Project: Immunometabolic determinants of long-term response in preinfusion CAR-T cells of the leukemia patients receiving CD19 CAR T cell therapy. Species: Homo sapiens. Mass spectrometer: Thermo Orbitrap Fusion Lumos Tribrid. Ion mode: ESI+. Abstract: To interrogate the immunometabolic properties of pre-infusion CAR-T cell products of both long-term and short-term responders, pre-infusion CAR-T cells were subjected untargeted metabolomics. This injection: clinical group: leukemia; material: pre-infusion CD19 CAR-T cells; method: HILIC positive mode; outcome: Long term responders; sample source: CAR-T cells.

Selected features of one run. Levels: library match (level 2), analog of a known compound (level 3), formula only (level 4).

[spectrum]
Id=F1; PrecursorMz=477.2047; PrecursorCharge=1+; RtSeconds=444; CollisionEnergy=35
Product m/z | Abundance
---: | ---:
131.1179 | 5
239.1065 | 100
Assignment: The ion is C16H37N4O8S2+. Class: Diazinanes. Estimated probability 0.95.
Annotated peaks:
- m/z 131.1179 C6H15N2O+

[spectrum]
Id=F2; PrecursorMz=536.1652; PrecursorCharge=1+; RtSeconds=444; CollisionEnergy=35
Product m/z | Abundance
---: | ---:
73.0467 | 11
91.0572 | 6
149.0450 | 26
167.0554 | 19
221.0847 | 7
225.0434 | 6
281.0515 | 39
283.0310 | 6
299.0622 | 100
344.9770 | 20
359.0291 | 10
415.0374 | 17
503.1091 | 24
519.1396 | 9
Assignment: Unassigned.

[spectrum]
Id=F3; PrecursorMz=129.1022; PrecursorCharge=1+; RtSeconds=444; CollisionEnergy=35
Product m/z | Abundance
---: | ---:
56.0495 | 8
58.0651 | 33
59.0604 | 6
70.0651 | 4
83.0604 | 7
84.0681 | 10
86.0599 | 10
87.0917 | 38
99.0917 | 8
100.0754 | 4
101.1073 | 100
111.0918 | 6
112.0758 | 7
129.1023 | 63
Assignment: C6H13N2O+; most likely C6H12N2O as [M+H]+. No structure assigned. Estimated probability 0.98.
Ranked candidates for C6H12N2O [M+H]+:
- 4-methylpiperazine-1-carbaldehyde, CN1CCN(C=O)CC1: 0.35
- 1-Acetylpiperazine, CC(=O)N1CCNCC1: 0.04
- not listed: 0.61
Annotated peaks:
- m/z 129.1023 precursor
- m/z 112.0758 C6H10NO+ (NH3 lost)
- m/z 111.0918 C6H11N2+ (H2O lost)
- m/z 101.1073 C5H13N2+ (CO lost)
- m/z 100.0754 C5H10NO+ (CH3N lost)
- m/z 99.0917 C5H11N2+ (CH2O lost)
- m/z 87.0917 C4H11N2+ (C2H2O lost)
- m/z 86.0599 C4H8NO+ (C2H5N lost)
- m/z 83.0604 C4H7N2+ (C2H6O lost)
- m/z 70.0651 C4H8N+ (C2H5NO lost)
- m/z 59.0604 C2H7N2+ (C4H6O lost)
- m/z 58.0651 C3H8N+ (C3H5NO lost)
- m/z 56.0495 C3H6N+ (C3H7NO lost)

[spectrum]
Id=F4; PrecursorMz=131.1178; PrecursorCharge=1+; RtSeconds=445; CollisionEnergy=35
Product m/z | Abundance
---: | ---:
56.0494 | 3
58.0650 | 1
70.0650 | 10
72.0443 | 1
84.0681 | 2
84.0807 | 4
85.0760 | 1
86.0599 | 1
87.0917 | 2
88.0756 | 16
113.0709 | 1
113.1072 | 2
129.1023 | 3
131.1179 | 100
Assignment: Level 3: C6H14N2O | [M+H]+ | 1-Piperazineethanol or isomer | OCCN1CCNCC1.
Annotated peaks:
- m/z 131.1179 precursor
- m/z 113.1072 C6H13N2+ (H2O lost)
- m/z 88.0756 C4H10NO+ (C2H5N lost)
- m/z 84.0807 C5H10N+ (CH5NO lost)
- m/z 70.0650 C4H8N+ (C2H7NO lost)
- m/z 58.0650 C3H8N+ (C3H7NO lost)
- m/z 56.0494 C3H6N+ (C3H9NO lost)

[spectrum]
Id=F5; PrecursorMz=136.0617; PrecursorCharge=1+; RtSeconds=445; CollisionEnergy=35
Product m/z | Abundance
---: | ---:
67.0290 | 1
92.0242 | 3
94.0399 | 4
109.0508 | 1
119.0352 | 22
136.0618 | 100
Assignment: Neutral formula C5H5N5 ([M+H]+); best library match Adenine, SMILES Nc1ncnc2[nH]cnc12. Belongs to Organoheterocyclic compounds / Imidazopyrimidines.
Annotated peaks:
- m/z 136.0618 precursor
- m/z 119.0352 C5H3N4+ (NH3 lost)
- m/z 109.0508 C4H5N4+ (HCN lost)
- m/z 94.0399 C4H4N3+ (CH2N2 lost)
- m/z 92.0242 C4H2N3+ (CH4N2 lost)
- m/z 67.0290 C3H3N2+ (C2H3N3 lost)

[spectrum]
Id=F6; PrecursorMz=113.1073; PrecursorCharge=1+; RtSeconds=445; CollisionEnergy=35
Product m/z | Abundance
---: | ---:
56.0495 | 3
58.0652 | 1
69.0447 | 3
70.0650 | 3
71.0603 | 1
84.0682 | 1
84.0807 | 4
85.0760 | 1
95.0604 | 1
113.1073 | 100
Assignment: [M+H]+ of C6H12N2. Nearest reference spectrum 1,4-Diazabicyclo[2.2.2]octane, C1CN2CCN1CC2; the fit is partial, so an isomer is as likely.
Annotated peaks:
- m/z 113.1073 precursor
- m/z 84.0807 C5H10N+ (CH3N lost)
- m/z 70.0650 C4H8N+ (C2H5N lost)
- m/z 58.0652 C3H8N+ (C3H5N lost)
- m/z 56.0495 C3H6N+ (C3H7N lost)

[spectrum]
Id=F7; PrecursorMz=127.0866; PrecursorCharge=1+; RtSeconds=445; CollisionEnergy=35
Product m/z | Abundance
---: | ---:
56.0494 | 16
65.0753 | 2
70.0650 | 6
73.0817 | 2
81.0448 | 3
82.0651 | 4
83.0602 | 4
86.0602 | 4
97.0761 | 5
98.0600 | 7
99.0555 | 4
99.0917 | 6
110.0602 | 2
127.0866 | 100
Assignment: The ion is C6H11N2O+. Estimated probability 1.00.
Annotated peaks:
- m/z 127.0866 precursor
- m/z 110.0602 C6H8NO+ (NH3 lost)
- m/z 99.0917 C5H11N2+ (CO lost)
- m/z 99.0555 C4H7N2O+ (C2H4 lost)
- m/z 98.0600 C5H8NO+ (CH3N lost)
- m/z 97.0761 C5H9N2+ (CH2O lost)
- m/z 86.0602 C4H8NO+ (C2H3N lost)
- m/z 83.0602 C4H7N2+ (C2H4O lost)
- m/z 82.0651 C5H8N+ (CH3NO lost)
- m/z 81.0448 C4H5N2+ (C2H6O lost)
- m/z 70.0650 C4H8N+ (C2H3NO lost)
- m/z 56.0494 C3H6N+ (C3H5NO lost)

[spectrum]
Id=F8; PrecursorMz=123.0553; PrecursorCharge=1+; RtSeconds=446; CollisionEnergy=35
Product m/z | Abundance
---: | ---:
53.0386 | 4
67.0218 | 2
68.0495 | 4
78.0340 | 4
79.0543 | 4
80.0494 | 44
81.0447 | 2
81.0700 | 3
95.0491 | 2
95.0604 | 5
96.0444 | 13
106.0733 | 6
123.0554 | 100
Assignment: C6H6N2O, [M+H]+: Nicotinamide or an isomer (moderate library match). NC(=O)c1cccnc1 Could also be Isonicotinamide (NC(=O)c1ccncc1). Class: Pyridines and derivatives.
Annotated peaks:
- m/z 123.0554 precursor
- m/z 96.0444 C5H6NO+ (HCN lost)
- m/z 80.0494 C5H6N+ (HNCO lost)
- m/z 78.0340 C5H4N+ (CH3NO lost)
- m/z 68.0495 C4H6N+ (C2HNO lost)
- m/z 53.0386 C4H5+ (C2H2N2O lost)

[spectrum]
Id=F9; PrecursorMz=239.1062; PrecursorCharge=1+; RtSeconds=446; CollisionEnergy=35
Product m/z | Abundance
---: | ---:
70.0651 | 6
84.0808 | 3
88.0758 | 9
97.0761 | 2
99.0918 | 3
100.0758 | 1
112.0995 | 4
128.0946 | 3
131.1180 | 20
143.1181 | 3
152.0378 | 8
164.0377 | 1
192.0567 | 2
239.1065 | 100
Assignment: Level 2: 4-(2-Hydroxyethyl)-1-piperazineethanesulfonic acid | C8H18N2O4S | [M+H]+ | O=S(=O)(O)CCN1CCN(CCO)CC1. Compound class: Diazinanes.
Annotated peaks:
- m/z 239.1065 precursor
- m/z 164.0377 C5H10NO3S+ (C3H9NO lost)
- m/z 152.0378 C4H10NO3S+ (C4H9NO lost)
- m/z 143.1181 C7H15N2O+ (*CN1CCN(CCO)CC1)
- m/z 131.1180 C6H15N2O+ (*N1CCN(CCO)CC1)
- m/z 100.0758 C5H10NO+
- m/z 99.0918 C5H11N2+
- m/z 97.0761 C5H9N2+
- m/z 88.0758 C4H10NO+
- m/z 84.0808 C5H10N+
- m/z 70.0651 C4H8N+

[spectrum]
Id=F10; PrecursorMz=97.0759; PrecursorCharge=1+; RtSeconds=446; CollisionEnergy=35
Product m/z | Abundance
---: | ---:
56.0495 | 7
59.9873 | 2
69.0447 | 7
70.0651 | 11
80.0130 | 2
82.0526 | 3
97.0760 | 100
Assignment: The ion is C5H9N2+. Estimated probability 1.00.
Annotated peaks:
- m/z 97.0760 precursor
- m/z 70.0651 C4H8N+ (HCN lost)
- m/z 69.0447 C3H5N2+ (C2H4 lost)
- m/z 56.0495 C3H6N+ (C2H3N lost)

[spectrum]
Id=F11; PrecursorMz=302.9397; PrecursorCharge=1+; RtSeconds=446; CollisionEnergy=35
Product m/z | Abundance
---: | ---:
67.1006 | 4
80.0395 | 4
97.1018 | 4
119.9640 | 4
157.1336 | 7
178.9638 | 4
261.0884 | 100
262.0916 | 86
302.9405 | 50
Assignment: Unknown.

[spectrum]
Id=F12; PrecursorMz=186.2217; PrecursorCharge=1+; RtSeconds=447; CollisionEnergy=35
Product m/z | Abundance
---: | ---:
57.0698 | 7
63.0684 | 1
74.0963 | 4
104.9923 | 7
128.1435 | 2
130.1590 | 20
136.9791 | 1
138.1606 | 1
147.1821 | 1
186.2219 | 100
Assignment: The ion is C12H28N+. Class: Organonitrogen compounds. Estimated probability 1.00.
Annotated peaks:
- m/z 186.2219 precursor
- m/z 130.1590 C8H20N+ (C4H8 lost)
- m/z 128.1435 C8H18N+ (C4H10 lost)
- m/z 74.0963 C4H12N+
- m/z 57.0698 C4H9+

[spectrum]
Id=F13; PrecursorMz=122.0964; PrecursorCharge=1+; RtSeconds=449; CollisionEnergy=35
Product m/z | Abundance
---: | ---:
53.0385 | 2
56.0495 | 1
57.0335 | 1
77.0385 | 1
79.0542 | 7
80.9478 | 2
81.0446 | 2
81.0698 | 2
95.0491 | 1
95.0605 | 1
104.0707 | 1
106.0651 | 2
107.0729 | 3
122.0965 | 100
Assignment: C8H12N+; most likely C8H11N as [M+H]+. No structure assigned. Class: Pyridines and derivatives. Estimated probability 0.97.
Ranked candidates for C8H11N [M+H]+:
- 2,4,6-Trimethylpyridine, Cc1cc(C)nc(C)c1: 0.41
- 2,3,6-trimethylpyridine, Cc1ccc(C)c(C)n1: 0.06
- not listed: 0.53
Annotated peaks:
- m/z 122.0965 precursor
- m/z 107.0729 C7H9N+•
- m/z 106.0651 C7H8N+ (CH4 lost)
- m/z 81.0698 C6H9+ (C2H3N lost)
- m/z 79.0542 C6H7+ (C2H5N lost)
- m/z 77.0385 C6H5+ (C2H7N lost)
- m/z 56.0495 C3H6N+ (C5H6 lost)
- m/z 53.0385 C4H5+ (C4H7N lost)

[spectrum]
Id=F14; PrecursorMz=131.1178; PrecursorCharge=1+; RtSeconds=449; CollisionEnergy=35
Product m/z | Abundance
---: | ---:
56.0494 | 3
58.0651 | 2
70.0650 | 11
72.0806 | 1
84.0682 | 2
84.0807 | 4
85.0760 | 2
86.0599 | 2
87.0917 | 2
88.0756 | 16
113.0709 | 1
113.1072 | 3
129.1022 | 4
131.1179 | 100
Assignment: C6H14N2O, [M+H]+: 1-Piperazineethanol or an isomer (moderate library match). OCCN1CCNCC1 Co-elutes with F9, which gives this ion as a fragment: possibly formed in the source.
Annotated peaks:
- m/z 131.1179 precursor
- m/z 113.1072 C6H13N2+ (H2O lost)
- m/z 88.0756 C4H10NO+ (C2H5N lost)
- m/z 84.0807 C5H10N+ (CH5NO lost)
- m/z 70.0650 C4H8N+ (C2H7NO lost)
- m/z 58.0651 C3H8N+ (C3H7NO lost)
- m/z 56.0494 C3H6N+ (C3H9NO lost)

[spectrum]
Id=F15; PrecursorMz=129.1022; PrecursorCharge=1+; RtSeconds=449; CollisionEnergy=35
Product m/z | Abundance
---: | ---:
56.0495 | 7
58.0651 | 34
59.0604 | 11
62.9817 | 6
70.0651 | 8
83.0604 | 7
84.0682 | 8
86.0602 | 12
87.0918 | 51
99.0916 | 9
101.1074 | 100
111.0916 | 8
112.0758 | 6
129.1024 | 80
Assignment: C6H13N2O+; most likely C6H12N2O as [M+H]+. No structure assigned. Estimated probability 0.97.
Ranked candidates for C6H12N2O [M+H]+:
- 4-methylpiperazine-1-carbaldehyde, CN1CCN(C=O)CC1: 0.35
- 1-Acetylpiperazine, CC(=O)N1CCNCC1: 0.04
- not listed: 0.61
Annotated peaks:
- m/z 129.1024 precursor
- m/z 112.0758 C6H10NO+ (NH3 lost)
- m/z 111.0916 C6H11N2+ (H2O lost)
- m/z 101.1074 C5H13N2+ (CO lost)
- m/z 99.0916 C5H11N2+ (CH2O lost)
- m/z 87.0918 C4H11N2+ (C2H2O lost)
- m/z 86.0602 C4H8NO+ (C2H5N lost)
- m/z 83.0604 C4H7N2+ (C2H6O lost)
- m/z 70.0651 C4H8N+ (C2H5NO lost)
- m/z 59.0604 C2H7N2+ (C4H6O lost)
- m/z 58.0651 C3H8N+ (C3H5NO lost)
- m/z 56.0495 C3H6N+ (C3H7NO lost)

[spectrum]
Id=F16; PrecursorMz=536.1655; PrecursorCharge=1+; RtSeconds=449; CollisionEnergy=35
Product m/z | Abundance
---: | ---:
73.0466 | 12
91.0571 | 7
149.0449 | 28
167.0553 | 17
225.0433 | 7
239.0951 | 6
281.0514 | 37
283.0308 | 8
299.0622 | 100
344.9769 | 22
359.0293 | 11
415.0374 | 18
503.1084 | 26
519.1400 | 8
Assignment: No confident match or formula.

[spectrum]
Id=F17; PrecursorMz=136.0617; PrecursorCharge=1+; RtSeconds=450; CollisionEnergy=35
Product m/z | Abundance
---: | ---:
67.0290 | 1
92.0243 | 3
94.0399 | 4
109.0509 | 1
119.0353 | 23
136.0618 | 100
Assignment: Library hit: Adenine; C5H5N5; [M+H]+; Nc1ncnc2[nH]cnc12.
Annotated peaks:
- m/z 136.0618 precursor
- m/z 119.0353 C5H3N4+ (NH3 lost)
- m/z 109.0509 C4H5N4+ (HCN lost)
- m/z 94.0399 C4H4N3+ (CH2N2 lost)
- m/z 92.0243 C4H2N3+ (CH4N2 lost)
- m/z 67.0290 C3H3N2+ (C2H3N3 lost)

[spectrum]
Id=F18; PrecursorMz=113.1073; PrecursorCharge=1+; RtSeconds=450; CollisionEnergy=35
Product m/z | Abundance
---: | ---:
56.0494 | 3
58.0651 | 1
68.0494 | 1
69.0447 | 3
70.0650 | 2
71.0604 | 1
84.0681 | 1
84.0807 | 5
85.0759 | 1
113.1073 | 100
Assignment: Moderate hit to 1,4-Diazabicyclo[2.2.2]octane, C1CN2CCN1CC2; C6H12N2 as [M+H]+. The formula is firmer than the structure.
Annotated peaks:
- m/z 113.1073 precursor
- m/z 84.0807 C5H10N+ (CH3N lost)
- m/z 70.0650 C4H8N+ (C2H5N lost)
- m/z 58.0651 C3H8N+ (C3H5N lost)
- m/z 56.0494 C3H6N+ (C3H7N lost)

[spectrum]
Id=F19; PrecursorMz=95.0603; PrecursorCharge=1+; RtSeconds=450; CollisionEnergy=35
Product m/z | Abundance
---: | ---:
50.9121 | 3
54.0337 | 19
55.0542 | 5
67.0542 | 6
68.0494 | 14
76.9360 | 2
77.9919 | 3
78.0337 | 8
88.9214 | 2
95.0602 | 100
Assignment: The ion is C5H7N2+. May be an in-source fragment. Estimated probability 1.00.
Annotated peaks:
- m/z 95.0602 precursor
- m/z 78.0337 C5H4N+ (NH3 lost)
- m/z 68.0494 C4H6N+ (HCN lost)
- m/z 55.0542 C4H7+ (CN2 lost)
- m/z 54.0337 C3H4N+ (C2H3N lost)

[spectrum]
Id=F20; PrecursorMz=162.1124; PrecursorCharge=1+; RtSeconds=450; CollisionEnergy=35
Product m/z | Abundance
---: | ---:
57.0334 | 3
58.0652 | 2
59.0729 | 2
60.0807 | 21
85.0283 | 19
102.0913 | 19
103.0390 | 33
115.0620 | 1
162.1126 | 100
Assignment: The ion is C7H16NO3+. Estimated probability 1.00.
Annotated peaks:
- m/z 162.1126 precursor
- m/z 103.0390 C4H7O3+ (C3H9N lost)
- m/z 102.0913 C5H12NO+ (C2H4O2 lost)
- m/z 85.0283 C4H5O2+ (C3H11NO lost)
- m/z 60.0807 C3H10N+
- m/z 58.0652 C3H8N+
- m/z 57.0334 C3H5O+

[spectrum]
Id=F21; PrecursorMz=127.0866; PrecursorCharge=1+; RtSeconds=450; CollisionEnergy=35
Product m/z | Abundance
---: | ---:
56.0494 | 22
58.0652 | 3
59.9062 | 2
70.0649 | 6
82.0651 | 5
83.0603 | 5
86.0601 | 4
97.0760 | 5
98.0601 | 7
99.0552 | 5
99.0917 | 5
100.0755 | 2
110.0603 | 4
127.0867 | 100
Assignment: The ion is C6H11N2O+. Estimated probability 1.00.
Annotated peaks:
- m/z 127.0867 precursor
- m/z 110.0603 C6H8NO+ (NH3 lost)
- m/z 100.0755 C5H10NO+ (HCN lost)
- m/z 99.0917 C5H11N2+ (CO lost)
- m/z 99.0552 C4H7N2O+ (C2H4 lost)
- m/z 98.0601 C5H8NO+ (CH3N lost)
- m/z 97.0760 C5H9N2+ (CH2O lost)
- m/z 86.0601 C4H8NO+ (C2H3N lost)
- m/z 83.0603 C4H7N2+ (C2H4O lost)
- m/z 82.0651 C5H8N+ (CH3NO lost)
- m/z 70.0649 C4H8N+ (C2H3NO lost)
- m/z 58.0652 C3H8N+ (C3H3NO lost)
- m/z 56.0494 C3H6N+ (C3H5NO lost)

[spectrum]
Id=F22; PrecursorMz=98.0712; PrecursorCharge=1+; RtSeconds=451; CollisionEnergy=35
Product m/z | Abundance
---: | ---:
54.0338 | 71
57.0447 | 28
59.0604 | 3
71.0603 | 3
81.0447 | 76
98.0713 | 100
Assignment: The ion is C4H8N3+. Estimated probability 1.00.
Annotated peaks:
- m/z 98.0713 precursor
- m/z 81.0447 C4H5N2+ (NH3 lost)
- m/z 71.0603 C3H7N2+ (HCN lost)
- m/z 57.0447 C2H5N2+ (C2H3N lost)
- m/z 54.0338 C3H4N+ (CH4N2 lost)

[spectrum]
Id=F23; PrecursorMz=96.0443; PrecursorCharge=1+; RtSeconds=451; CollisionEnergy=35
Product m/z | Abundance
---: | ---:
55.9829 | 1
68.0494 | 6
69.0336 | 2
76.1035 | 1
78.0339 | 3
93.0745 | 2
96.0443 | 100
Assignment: The ion is C5H6NO+. May be an in-source fragment. Estimated probability 0.99.
Annotated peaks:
- m/z 96.0443 precursor
- m/z 78.0339 C5H4N+ (H2O lost)
- m/z 69.0336 C4H5O+ (HCN lost)
- m/z 68.0494 C4H6N+ (CO lost)

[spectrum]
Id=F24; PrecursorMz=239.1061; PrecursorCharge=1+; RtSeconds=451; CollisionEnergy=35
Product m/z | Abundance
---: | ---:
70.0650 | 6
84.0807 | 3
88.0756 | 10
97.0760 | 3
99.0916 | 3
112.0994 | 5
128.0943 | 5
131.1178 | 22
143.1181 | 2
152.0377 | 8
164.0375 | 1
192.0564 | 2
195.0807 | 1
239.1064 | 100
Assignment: C8H18N2O4S, seen as [M+H]+. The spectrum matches 4-(2-Hydroxyethyl)-1-piperazineethanesulfonic acid, O=S(=O)(O)CCN1CCN(CCO)CC1 (MSI level 2). Isomers are not excluded. (Diazinanes).
Annotated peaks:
- m/z 239.1064 precursor
- m/z 195.0807 C6H15N2O3S+ (C2H4O lost)
- m/z 164.0375 C5H10NO3S+ (C3H9NO lost)
- m/z 152.0377 C4H10NO3S+ (C4H9NO lost)
- m/z 143.1181 C7H15N2O+ (*CN1CCN(CCO)CC1)
- m/z 131.1178 C6H15N2O+ (*N1CCN(CCO)CC1)
- m/z 99.0916 C5H11N2+
- m/z 97.0760 C5H9N2+
- m/z 88.0756 C4H10NO+
- m/z 84.0807 C5H10N+
- m/z 70.0650 C4H8N+

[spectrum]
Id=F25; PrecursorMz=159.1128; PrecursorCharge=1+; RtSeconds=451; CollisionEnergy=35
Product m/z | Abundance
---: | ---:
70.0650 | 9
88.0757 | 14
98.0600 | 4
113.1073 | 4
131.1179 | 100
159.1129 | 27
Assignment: The ion is C7H15N2O2+. Class: Diazinanes. Estimated probability 1.00.
Annotated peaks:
- m/z 159.1129 precursor
- m/z 131.1179 C6H15N2O+ (CO lost)
- m/z 98.0600 C5H8NO+ (C2H7NO lost)
- m/z 88.0757 C4H10NO+ (C3H5NO lost)
- m/z 70.0650 C4H8N+ (C3H7NO2 lost)

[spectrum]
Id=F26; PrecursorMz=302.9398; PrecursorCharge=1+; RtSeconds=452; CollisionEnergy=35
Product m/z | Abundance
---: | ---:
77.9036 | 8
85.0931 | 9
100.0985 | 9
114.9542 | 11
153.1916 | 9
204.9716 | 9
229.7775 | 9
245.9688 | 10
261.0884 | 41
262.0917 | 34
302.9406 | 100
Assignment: No annotation.

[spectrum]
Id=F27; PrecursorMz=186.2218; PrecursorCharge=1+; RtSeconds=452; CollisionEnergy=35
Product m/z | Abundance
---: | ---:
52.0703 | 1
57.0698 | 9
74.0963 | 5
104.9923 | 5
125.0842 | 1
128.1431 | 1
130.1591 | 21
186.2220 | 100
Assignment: The ion is C12H28N+. Estimated probability 1.00.
Annotated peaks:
- m/z 186.2220 precursor
- m/z 130.1591 C8H20N+ (C4H8 lost)
- m/z 128.1431 C8H18N+ (C4H10 lost)
- m/z 74.0963 C4H12N+
- m/z 57.0698 C4H9+

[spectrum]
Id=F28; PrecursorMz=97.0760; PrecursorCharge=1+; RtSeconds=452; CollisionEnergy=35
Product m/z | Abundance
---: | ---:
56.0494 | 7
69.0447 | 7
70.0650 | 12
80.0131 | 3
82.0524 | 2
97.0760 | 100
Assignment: The ion is C5H9N2+. Estimated probability 1.00.
Annotated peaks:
- m/z 97.0760 precursor
- m/z 70.0650 C4H8N+ (HCN lost)
- m/z 69.0447 C3H5N2+ (C2H4 lost)
- m/z 56.0494 C3H6N+ (C2H3N lost)

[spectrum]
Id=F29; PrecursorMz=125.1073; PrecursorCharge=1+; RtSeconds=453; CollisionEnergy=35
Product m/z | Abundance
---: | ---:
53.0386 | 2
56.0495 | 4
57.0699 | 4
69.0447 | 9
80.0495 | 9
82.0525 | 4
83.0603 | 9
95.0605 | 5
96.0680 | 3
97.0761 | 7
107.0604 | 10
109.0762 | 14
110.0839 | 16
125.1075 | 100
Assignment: The ion is C7H13N2+. Estimated probability 1.00.
Annotated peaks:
- m/z 125.1075 precursor
- m/z 109.0762 C6H9N2+ (CH4 lost)
- m/z 97.0761 C5H9N2+ (C2H4 lost)
- m/z 95.0605 C5H7N2+ (C2H6 lost)
- m/z 83.0603 C4H7N2+ (C3H6 lost)
- m/z 80.0495 C5H6N+ (C2H7N lost)
- m/z 69.0447 C3H5N2+ (C4H8 lost)
- m/z 57.0699 C4H9+ (C3H4N2 lost)
- m/z 56.0495 C3H6N+ (C4H7N lost)
- m/z 53.0386 C4H5+ (C3H8N2 lost)

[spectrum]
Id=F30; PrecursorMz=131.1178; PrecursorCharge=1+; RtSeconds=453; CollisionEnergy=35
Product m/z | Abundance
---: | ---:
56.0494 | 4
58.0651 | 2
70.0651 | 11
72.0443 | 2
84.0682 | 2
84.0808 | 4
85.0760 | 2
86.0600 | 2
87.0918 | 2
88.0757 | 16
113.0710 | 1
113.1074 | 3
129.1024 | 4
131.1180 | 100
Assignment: Level 3: C6H14N2O | [M+H]+ | 1-Piperazineethanol or isomer | OCCN1CCNCC1 Possibly an in-source product of F24.
Annotated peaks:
- m/z 131.1180 precursor
- m/z 113.1074 C6H13N2+ (H2O lost)
- m/z 88.0757 C4H10NO+ (C2H5N lost)
- m/z 84.0808 C5H10N+ (CH5NO lost)
- m/z 70.0651 C4H8N+ (C2H7NO lost)
- m/z 58.0651 C3H8N+ (C3H7NO lost)
- m/z 56.0494 C3H6N+ (C3H9NO lost)

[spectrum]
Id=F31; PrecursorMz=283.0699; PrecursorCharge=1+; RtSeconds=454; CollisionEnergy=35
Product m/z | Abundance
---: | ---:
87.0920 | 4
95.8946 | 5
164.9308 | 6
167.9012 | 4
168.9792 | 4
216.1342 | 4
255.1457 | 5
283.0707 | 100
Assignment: No annotation.

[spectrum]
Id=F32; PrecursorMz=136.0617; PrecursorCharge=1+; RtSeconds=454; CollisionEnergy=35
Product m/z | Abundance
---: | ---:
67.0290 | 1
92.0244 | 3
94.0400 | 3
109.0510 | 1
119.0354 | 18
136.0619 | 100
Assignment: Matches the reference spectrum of Adenine. Formula C5H5N5, ion [M+H]+, structure Nc1ncnc2[nH]cnc12. Belongs to Organoheterocyclic compounds / Imidazopyrimidines.
Annotated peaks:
- m/z 136.0619 precursor
- m/z 119.0354 C5H3N4+ (NH3 lost)
- m/z 109.0510 C4H5N4+ (HCN lost)
- m/z 94.0400 C4H4N3+ (CH2N2 lost)
- m/z 92.0244 C4H2N3+ (CH4N2 lost)
- m/z 67.0290 C3H3N2+ (C2H3N3 lost)

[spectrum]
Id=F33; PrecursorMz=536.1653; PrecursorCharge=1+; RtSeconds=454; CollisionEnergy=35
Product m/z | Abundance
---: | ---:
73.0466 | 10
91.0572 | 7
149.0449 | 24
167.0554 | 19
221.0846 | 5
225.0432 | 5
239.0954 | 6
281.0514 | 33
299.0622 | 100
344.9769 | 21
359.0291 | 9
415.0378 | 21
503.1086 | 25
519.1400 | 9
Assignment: Not annotated.
